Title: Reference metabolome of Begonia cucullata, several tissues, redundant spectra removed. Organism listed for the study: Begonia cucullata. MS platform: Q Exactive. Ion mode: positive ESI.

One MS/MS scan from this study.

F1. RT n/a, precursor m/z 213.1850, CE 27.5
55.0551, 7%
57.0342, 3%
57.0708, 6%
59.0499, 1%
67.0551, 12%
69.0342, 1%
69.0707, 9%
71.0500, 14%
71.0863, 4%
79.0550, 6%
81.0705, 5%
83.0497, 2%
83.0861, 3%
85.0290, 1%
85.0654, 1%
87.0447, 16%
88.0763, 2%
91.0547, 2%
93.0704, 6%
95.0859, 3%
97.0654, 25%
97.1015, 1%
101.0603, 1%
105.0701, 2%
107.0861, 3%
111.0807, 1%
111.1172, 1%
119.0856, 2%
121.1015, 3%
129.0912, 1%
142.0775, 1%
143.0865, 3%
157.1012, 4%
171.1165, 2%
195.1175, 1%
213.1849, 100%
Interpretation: Fragment formulas: 97.0654 C6H9O+, 87.0447 C4H7O2+, 71.0500 C4H7O+. Likely formula C13H24O2 ([M+H]+, ion C13H25O2+).
